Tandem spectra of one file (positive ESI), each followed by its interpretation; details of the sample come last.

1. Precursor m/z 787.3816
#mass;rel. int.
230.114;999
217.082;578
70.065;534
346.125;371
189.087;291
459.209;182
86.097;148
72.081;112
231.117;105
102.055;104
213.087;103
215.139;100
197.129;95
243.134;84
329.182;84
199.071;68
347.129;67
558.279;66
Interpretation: Likely formula C33H54N8O14 ([M+H]+, ion C33H55N8O14+). (p = 0.93). RT = 118 s.
Fragment ions: 70.065 C4H8N+; 72.081 C4H10N+; 86.097 C5H12N+; 102.055 C4H8NO2+; 197.129 C10H17N2O2+; 215.139 C10H19N2O3+
Chance of each structure for C33H54N8O14 [M+H]+: 0.11 CCC(C)C(NC(=O)C(CCC(=O)O)NC(=O)C(CCC(=O)O)NC(=O)C(N)CO)C(=O)NC(C(=O)N1CCCC1C(=O)NC(CC(N)=O)C(=O)O)C(C)C (in silico); 0.89 none of these

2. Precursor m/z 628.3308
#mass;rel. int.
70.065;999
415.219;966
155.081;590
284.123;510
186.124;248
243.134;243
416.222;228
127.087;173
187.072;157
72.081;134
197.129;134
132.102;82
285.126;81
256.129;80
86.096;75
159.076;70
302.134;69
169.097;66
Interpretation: Likely formula C27H45N7O10 ([M+H]+, ion C27H46N7O10+). Likely class: Carboxylic acids and derivatives. (p = 0.93). RT = 127 s.
Fragment ions: 70.065 C4H8N+; 72.081 C4H10N+; 86.096 C5H12N+; 127.087 C6H11N2O+; 132.102 C6H14NO2+; 155.081 C7H11N2O2+; 159.076 C6H11N2O3+; 169.097 C8H13N2O2+; 186.124 C8H16N3O2+; 197.129 C10H17N2O2+; 302.134 C12H20N3O6+; 415.219 C18H31N4O7+

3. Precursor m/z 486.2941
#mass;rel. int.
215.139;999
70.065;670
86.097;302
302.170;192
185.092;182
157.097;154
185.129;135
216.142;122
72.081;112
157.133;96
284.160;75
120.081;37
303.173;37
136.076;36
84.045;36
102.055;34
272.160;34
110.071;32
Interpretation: Likely formula C22H39N5O7 ([M+H]+, ion C22H40N5O7+). (p = 0.99). RT = 120 s.
Fragment ions: 70.065 C4H8N+; 72.081 C4H10N+; 86.097 C5H12N+; 157.097 C7H13N2O2+; 157.133 C8H17N2O+; 185.092 C8H13N2O3+; 185.129 C9H17N2O2+; 215.139 C10H19N2O3+; 284.160 C13H22N3O4+; 302.170 C13H24N3O5+
Chance of each structure for C22H39N5O7 [M+H]+: 0.06 CC(C)CC(NC(=O)C(C)N)C(=O)NC(CO)C(=O)N1CCCC1C(=O)NC(C(=O)O)C(C)C (in silico); 0.06 CC(C)CC(N)C(=O)NC(C)C(=O)NC(CO)C(=O)N1CCCC1C(=O)NC(C(=O)O)C(C)C (in silico); 0.88 none of these

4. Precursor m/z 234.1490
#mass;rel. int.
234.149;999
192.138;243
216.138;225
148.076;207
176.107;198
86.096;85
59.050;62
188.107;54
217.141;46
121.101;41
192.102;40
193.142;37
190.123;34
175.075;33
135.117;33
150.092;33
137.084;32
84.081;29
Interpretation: The ion is C14H20NO2+. (p = 1.00). RT = 130 s.
Fragment ions: 59.050 C3H7O+; 84.081 C5H10N+; 86.096 C5H12N+; 121.101 C9H13+; 135.117 C10H15+ loss of C4H5NO2; 148.076 C9H10NO+ loss of C5H10O; 150.092 C9H12NO+ loss of C5H8O; 175.075 C11H11O2+ loss of C3H9N; 176.107 C11H14NO+ loss of C3H6O; 188.107 C12H14NO+ loss of C2H6O; 190.123 C12H16NO+ loss of C2H4O; 192.102 C11H14NO2+ loss of C3H6; 192.138 C12H18NO+ loss of C2H2O; 216.138 C14H18NO+ loss of H2O; 234.149 C14H20NO2+ precursor

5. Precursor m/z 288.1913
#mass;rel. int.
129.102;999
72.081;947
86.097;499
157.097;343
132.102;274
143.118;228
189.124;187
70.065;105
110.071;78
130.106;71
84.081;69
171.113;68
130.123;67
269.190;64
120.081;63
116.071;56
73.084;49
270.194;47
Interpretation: Likely formula C13H25N3O4 ([M+H]+, ion C13H26N3O4+). (p = 0.95). RT = 116 s.
Fragment ions: 70.065 C4H8N+; 72.081 C4H10N+; 84.081 C5H10N+; 86.097 C5H12N+; 110.071 C5H8N3+; 116.071 C5H10NO2+; 120.081 C8H10N+; 129.102 C6H13N2O+; 130.123 C7H16NO+; 132.102 C6H14NO2+; 143.118 C7H15N2O+; 157.097 C7H13N2O2+; 171.113 C8H15N2O2+; 189.124 C8H17N2O3+ loss of C5H9NO
Chance of each structure for C13H25N3O4 [M+H]+: 0.32 Gly-Val-Leu, CC(C)CC(NC(=O)C(NC(=O)CN)C(C)C)C(=O)O; 0.07 Gly-Val-Ile, CCC(C)C(NC(=O)C(NC(=O)CN)C(C)C)C(=O)O; 0.61 none of these

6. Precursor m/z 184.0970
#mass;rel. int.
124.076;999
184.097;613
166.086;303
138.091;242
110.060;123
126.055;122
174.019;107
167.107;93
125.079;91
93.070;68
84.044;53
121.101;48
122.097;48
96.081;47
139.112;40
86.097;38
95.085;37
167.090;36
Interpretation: Likely formula C9H13NO3 ([M+H]+, ion C9H14NO3+). (p = 0.88). RT = 126 s.
Fragment ions: 84.044 C4H6NO+; 93.070 C7H9+ loss of C2H5NO3; 96.081 C6H10N+ loss of C3H4O3; 110.060 C6H8NO+ loss of C3H6O2; 122.097 C8H12N+ loss of CH2O3; 124.076 C7H10NO+ loss of C2H4O2; 126.055 C6H8NO2+ loss of C3H6O; 138.091 C8H12NO+ loss of CH2O2; 166.086 C9H12NO2+ loss of H2O; 184.097 C9H14NO3+ precursor
Chance of each structure for C9H13NO3 [M+H]+: 0.07 CC1(C)OC(=O)C2C(=O)NCCC21; 0.04 O=C(O)CC12CCCN1C(=O)CC2 (in silico); 0.89 none of these

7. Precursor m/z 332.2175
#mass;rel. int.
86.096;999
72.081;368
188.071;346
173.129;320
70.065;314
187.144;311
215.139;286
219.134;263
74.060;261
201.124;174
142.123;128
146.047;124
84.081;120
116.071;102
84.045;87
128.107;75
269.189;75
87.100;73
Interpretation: Likely formula C15H29N3O5 ([M+H]+, ion C15H30N3O5+). (p = 0.94). RT = 116 s.
Fragment ions: 70.065 C4H8N+; 72.081 C4H10N+; 74.060 C3H8NO+; 84.045 C4H6NO+; 84.081 C5H10N+; 86.096 C5H12N+; 116.071 C5H10NO2+; 128.107 C7H14NO+; 142.123 C8H16NO+; 173.129 C8H17N2O2+; 187.144 C9H19N2O2+; 201.124 C9H17N2O3+; 215.139 C10H19N2O3+; 219.134 C9H19N2O4+

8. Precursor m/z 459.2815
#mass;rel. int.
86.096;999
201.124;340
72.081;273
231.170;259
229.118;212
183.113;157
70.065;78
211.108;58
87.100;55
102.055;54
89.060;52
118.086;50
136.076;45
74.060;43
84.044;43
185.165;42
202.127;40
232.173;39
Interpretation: Likely formula C21H38N4O7 ([M+H]+, ion C21H39N4O7+). Likely class: Polypeptides. (p = 1.00). RT = 135 s.
Fragment ions: 70.065 C4H8N+; 72.081 C4H10N+; 74.060 C3H8NO+; 84.044 C4H6NO+; 86.096 C5H12N+; 89.060 C4H9O2+; 102.055 C4H8NO2+; 118.086 C5H12NO2+; 136.076 C8H10NO+; 183.113 C9H15N2O2+; 185.165 C10H21N2O+; 201.124 C9H17N2O3+; 211.108 C10H15N2O3+; 229.118 C10H17N2O4+; 231.170 C11H23N2O3+
Chance of each structure for C21H38N4O7 [M+H]+: 0.16 CC(C)CC(NC(=O)C(NC(=O)C(N)CCC(=O)O)C(C)C)C(=O)NC(C(=O)O)C(C)C (in silico); 0.84 none of these

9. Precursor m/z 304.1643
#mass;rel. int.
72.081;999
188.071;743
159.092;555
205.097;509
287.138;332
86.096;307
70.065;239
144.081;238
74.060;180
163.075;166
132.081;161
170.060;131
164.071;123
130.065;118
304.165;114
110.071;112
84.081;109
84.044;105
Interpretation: Formula C16H21N3O3, ion [M+H]+. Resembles Val-trp (CC(C)C(N)C(=O)NC(Cc1c[nH]c2ccccc12)C(=O)O) but not peak for peak; possibly an isomer. RT = 121 s.
Fragment ions: 70.065 C4H8N+; 72.081 C4H10N+; 74.060 C3H8NO+; 84.044 C4H6NO+; 84.081 C5H10N+; 86.096 C5H12N+; 110.071 C5H8N3+; 130.065 C9H8N+; 132.081 C9H10N+; 144.081 C10H10N+; 159.092 C10H11N2+; 163.075 C10H11O2+; 170.060 C11H8NO+; 188.071 C11H10NO2+; 205.097 C11H13N2O2+ loss of C5H9NO; 287.138 C16H19N2O3+ loss of NH3; 304.165 C16H22N3O3+ precursor

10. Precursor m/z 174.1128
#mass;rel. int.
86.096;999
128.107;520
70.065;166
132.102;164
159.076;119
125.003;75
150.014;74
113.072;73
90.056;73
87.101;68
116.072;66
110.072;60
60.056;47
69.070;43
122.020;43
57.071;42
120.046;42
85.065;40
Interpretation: Likely formula C8H15NO3 ([M+H]+, ion C8H16NO3+). (p = 0.96). RT = 117 s.
Fragment ions: 57.071 C4H9+; 69.070 C5H9+; 70.065 C4H8N+; 86.096 C5H12N+ loss of C3H4O3; 90.056 C3H8NO2+ loss of C5H8O; 128.107 C7H14NO+ loss of CH2O2; 132.102 C6H14NO2+ loss of C2H2O
Chance of each structure for C8H15NO3 [M+H]+: 0.23 N-acetyl-l-leucine, CC(=O)NC(CC(C)C)C(=O)O; 0.12 N-Acetyl-allo-isoleucine, CCC(C)C(NC(C)=O)C(=O)O; 0.10 N-acetyl-d-norleucine, CCCCC(NC(C)=O)C(=O)O; 0.55 none of these

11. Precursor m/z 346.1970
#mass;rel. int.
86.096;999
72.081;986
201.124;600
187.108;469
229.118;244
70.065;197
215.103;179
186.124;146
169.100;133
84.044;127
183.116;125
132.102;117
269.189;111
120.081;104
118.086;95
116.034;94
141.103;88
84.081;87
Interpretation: Likely formula C15H27N3O6 ([M+H]+, ion C15H28N3O6+). (p = 0.96). RT = 115 s.
Fragment ions: 70.065 C4H8N+; 72.081 C4H10N+; 84.044 C4H6NO+; 84.081 C5H10N+; 86.096 C5H12N+; 116.034 C4H6NO3+; 118.086 C5H12NO2+; 120.081 C8H10N+; 132.102 C6H14NO2+; 141.103 C7H13N2O+; 169.100 C13H13+; 183.116 C14H15+; 186.124 C8H16N3O2+; 187.108 C8H15N2O3+; 201.124 C9H17N2O3+; 215.103 C9H15N2O4+; 229.118 C10H17N2O4+
Chance of each structure for C15H27N3O6 [M+H]+: 0.09 Val-Asp-Ile, CCC(C)C(NC(=O)C(CC(=O)O)NC(=O)C(N)C(C)C)C(=O)O; 0.07 Val-Asp-Leu, CC(C)CC(NC(=O)C(CC(=O)O)NC(=O)C(N)C(C)C)C(=O)O; 0.84 none of these

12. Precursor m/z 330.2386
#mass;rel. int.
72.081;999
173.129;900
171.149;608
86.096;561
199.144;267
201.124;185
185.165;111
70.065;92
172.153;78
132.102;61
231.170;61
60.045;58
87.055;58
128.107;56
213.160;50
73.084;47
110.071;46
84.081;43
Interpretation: Likely formula C16H31N3O4 ([M+H]+, ion C16H32N3O4+). (p = 0.99). RT = 131 s.
Fragment ions: 60.045 C2H6NO+; 70.065 C4H8N+; 72.081 C4H10N+; 84.081 C5H10N+; 86.096 C5H12N+; 87.055 C3H7N2O+; 110.071 C5H8N3+; 128.107 C7H14NO+; 132.102 C6H14NO2+; 171.149 C9H19N2O+; 173.129 C8H17N2O2+; 185.165 C10H21N2O+; 199.144 C10H19N2O2+; 201.124 C9H17N2O3+; 213.160 C11H21N2O2+; 231.170 C11H23N2O3+ loss of C5H9NO
Chance of each structure for C16H31N3O4 [M+H]+: 0.30 Val-Val-Ile, CCC(C)C(NC(=O)C(NC(=O)C(N)C(C)C)C(C)C)C(=O)O; 0.09 Val-Val-Leu, CC(C)CC(NC(=O)C(NC(=O)C(N)C(C)C)C(C)C)C(=O)O; 0.61 none of these

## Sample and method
Organism: Mus musculus
Mass spectrometer: Q-Exactive
Preparation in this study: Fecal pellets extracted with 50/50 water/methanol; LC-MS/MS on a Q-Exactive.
Time: collection 9
Material: feces
Treatment: intermittent hypoxia (IHH)
Genotype: LDLR knockout
Extract: 50/50 water/methanol
Latitude and longitude as deposited: 32.84 N, 117.26 W
Setting: In chamber
Cage: 10
Dose: 4 weeks
Medium: high-fat diet
Study: Mouse Fecal Metabolites
Keywords: Mouse, Fecal, Feces
